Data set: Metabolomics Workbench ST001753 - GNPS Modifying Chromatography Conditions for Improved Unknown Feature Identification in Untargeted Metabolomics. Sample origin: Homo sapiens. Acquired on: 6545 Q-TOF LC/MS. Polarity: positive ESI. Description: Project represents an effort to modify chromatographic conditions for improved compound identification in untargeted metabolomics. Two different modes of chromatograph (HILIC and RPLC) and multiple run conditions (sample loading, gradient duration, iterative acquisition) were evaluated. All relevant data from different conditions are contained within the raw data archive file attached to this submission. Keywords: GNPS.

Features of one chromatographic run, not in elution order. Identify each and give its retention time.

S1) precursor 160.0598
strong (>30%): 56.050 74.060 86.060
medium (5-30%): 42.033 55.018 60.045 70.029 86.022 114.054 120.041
Ion formula C6H10NO4+; adduct and structure open. Estimated probability 0.99. RT 60.8 min.
Fragment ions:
42.033 C2H4N+ (C4H6O4 lost)
55.018 C3H3O+ (C3H7NO3 lost)
56.050 C3H6N+ (C3H4O4 lost)
70.029 C3H4NO+ (C3H6O3 lost)
74.060 C3H8NO+ (C3H2O3 lost)
86.060 C4H8NO+ (C2H2O3 lost)

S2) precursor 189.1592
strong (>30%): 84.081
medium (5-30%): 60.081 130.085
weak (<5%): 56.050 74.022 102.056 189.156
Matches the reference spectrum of Nepsilon,nepsilon,nepsilon-trimethyllysine. Formula C9H20N2O2, ion [M+H]+, structure C(CCC[N+](C)(C)C)C(N)C(=O)[O-]. (Organic acids and derivatives > Carboxylic acids and derivatives). RT 50.2 min.
Fragment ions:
56.050 C3H6N+ (C6H15NO2 lost)
60.081 C3H10N+ protonated trimethylamine
84.081 C5H10N+ (C4H11NO2 lost)
130.085 C6H12NO2+ (C3H9N lost)

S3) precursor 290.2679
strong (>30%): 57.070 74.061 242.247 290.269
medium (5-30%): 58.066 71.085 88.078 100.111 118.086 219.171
Ion formula C16H36NO3+; adduct and structure open. Class: Organonitrogen compounds. Estimated probability 0.99. RT 59.0 min.
Candidates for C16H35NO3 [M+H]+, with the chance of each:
N,N-bis(2-hydroxyethyl)dodecan-1-amine oxide, CCCCCCCCCCCC[N+]([O-])(CCO)CCO: 0.52
not listed: 0.48
Fragment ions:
57.070 C4H9+
71.085 C5H11+
74.061 C3H8NO+
118.086 C5H12NO2+ (C11H24O lost)
242.247 C15H32NO+ (CH4O2 lost)
290.269 C16H36NO3+ (precursor)

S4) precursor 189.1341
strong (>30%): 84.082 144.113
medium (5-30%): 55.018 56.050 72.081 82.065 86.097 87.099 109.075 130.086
Level 3: C7H16N4O2 | [M+H]+ | Homoarginine or isomer | N=C(N)NCCCCC(N)C(=O)O. (Carboxylic acids and derivatives). RT 51.3 min.
Fragment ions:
56.050 C3H6N+ (C4H11N3O2 lost)
82.065 C5H8N+ (C2H9N3O2 lost)
84.082 C5H10N+ (C2H7N3O2 lost)
86.097 C5H12N+ (C2H5N3O2 lost)
109.075 C6H9N2+ (CH8N2O2 lost)
130.086 C6H12NO2+ (CH5N3 lost)
144.113 C6H14N3O+ (CH3NO lost)

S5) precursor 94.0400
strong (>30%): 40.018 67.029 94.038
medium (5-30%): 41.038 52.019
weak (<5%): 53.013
Likely formula C4H3N3 ([M+H]+, ion C4H4N3+). Estimated probability 0.99. RT 51.3 min.
Fragment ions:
40.018 C2H2N+ (C2H2N2 lost)
52.019 C3H2N+ (CH2N2 lost)
67.029 C3H3N2+ (HCN lost)

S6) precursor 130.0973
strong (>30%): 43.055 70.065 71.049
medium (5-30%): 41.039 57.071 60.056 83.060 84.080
Likely formula C5H11N3O ([M+H]+, ion C5H12N3O+). Estimated probability 0.93. RT 52.8 min.
Candidates, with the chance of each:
4-guanidinobutanal, N=C(N)NCCCC=O as [M+H]+: 0.20
1-(diaminomethylidene)pyrrolidin-1-ium-2-ol, NC(N)=[N+]1CCCC1O as [M+H]+: 0.11
not listed: 0.69
Fragment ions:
41.039 C3H5+ (C2H7N3O lost)
43.055 C3H7+ (C2H5N3O lost)
70.065 C4H8N+ (CH4N2O lost)
71.049 C4H7O+ (CH5N3 lost)
83.060 C4H7N2+ (CH5NO lost)

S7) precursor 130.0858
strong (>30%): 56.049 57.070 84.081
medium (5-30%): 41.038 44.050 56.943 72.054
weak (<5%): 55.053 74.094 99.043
Likely formula C6H11NO2 ([M+H]+, ion C6H12NO2+). Class: Carboxylic acids and derivatives. Estimated probability 0.94. RT 50.7 min.
Fragment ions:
41.038 C3H5+ (C3H7NO2 lost)
44.050 C2H6N+ (C4H6O2 lost)
56.049 C3H6N+ (C3H6O2 lost)
57.070 C4H9+ (C2H3NO2 lost)
84.081 C5H10N+ (CH2O2 lost)

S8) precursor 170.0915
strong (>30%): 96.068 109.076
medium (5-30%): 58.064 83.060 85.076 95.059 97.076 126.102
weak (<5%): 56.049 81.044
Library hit: 3-methylhistidine; C7H11N3O2; [M+H]+; Cn1cncc1CC(N)C(=O)O. The spectrum does not separate it from 1-Methyl-L-histidine (Cn1cnc(CC(N)C(=O)O)c1). RT 49.1 min.
Fragment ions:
95.059 C5H7N2+ (C2H5NO2 lost)
97.076 C5H9N2+ (C2H3NO2 lost)
109.076 C6H9N2+ (CH3NO2 lost)
126.102 C6H12N3+ (CO2 lost)

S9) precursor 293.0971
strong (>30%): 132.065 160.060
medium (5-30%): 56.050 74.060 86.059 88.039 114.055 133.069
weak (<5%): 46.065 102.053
C10H16N2O8, seen as [M+H]+. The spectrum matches EDTA, O=C(O)CN(CCN(CC(=O)O)CC(=O)O)CC(=O)O (MSI level 2). RT 60.8 min.
Fragment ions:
56.050 C3H6N+
74.060 C3H8NO+
86.059 C4H8NO+
88.039 C3H6NO2+
114.055 C5H8NO2+ (C5H9NO6 lost)
132.065 C5H10NO3+ (C5H7NO5 lost)
160.060 C6H10NO4+ (C4H7NO4 lost)

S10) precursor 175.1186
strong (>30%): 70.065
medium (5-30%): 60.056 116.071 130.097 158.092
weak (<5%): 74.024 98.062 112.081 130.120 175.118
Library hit: Arginine; C6H14N4O2; [M+H]+; N=C(N)NCCCC(N)C(=O)O. No standard was run, so an isomer is possible. RT 52.6 min.
Fragment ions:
70.065 C4H8N+ (C2H7N3O2 lost)
116.071 C5H10NO2+ (CH5N3 lost)
130.097 C5H12N3O+ (CH3NO lost)
158.092 C6H12N3O2+ (NH3 lost)
175.118 C6H15N4O2+ (precursor)

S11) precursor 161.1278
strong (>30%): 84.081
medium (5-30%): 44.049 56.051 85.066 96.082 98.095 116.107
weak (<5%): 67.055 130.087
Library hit: N-Methyllysine; C7H16N2O2; [M+H]+; CNCCCCC(N)C(=O)O. Belongs to Organic acids and derivatives > Carboxylic acids and derivatives. RT 50.6 min.
Fragment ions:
67.055 C5H7+ (C2H10N2O2 lost)
84.081 C5H10N+ (C2H7NO2 lost)
98.095 C6H12N+ (CH5NO2 lost)
116.107 C6H14NO+ (CH3NO lost)
130.087 C6H12NO2+ (CH5N lost)

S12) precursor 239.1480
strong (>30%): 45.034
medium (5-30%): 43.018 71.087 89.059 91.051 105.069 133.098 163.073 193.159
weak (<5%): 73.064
Likely formula C10H22O6 ([M+H]+, ion C10H23O6+). Estimated probability 0.95. RT 65.1 min.
Candidates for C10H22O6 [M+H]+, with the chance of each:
pentaethylene glycol, OCCOCCOCCOCCOCCO: 0.49
not listed: 0.51
Fragment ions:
43.018 C2H3O+ (C8H20O5 lost)
45.034 C2H5O+ (C8H18O5 lost)
89.059 C4H9O2+ (C6H14O4 lost)
105.069 C8H9+ (C2H14O6 lost)

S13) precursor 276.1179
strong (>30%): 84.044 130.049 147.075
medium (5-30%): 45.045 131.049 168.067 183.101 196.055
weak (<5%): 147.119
Ion formula C10H18N3O6+; adduct and structure open. Class: Carboxylic acids and derivatives. Estimated probability 1.00. RT 61.5 min.
Fragment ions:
84.044 C4H6NO+ (C6H12N2O5 lost)
130.049 C5H8NO3+ (C5H10N2O3 lost)
131.049 C9H7O+ (CH11N3O5 lost)
183.101 C8H13N3O2+•
196.055 C4H10N3O6+ (C6H8 lost)

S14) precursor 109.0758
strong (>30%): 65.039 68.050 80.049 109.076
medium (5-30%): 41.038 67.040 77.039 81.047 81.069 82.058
Ion formula C6H9N2+; adduct and structure open. Estimated probability 1.00. RT 48.8 min.
Fragment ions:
41.038 C3H5+ (C3H4N2 lost)
65.039 C5H5+ (CH4N2 lost)
68.050 C4H6N+ (C2H3N lost)
80.049 C5H6N+ (CH3N lost)
109.076 C6H9N2+ (precursor)
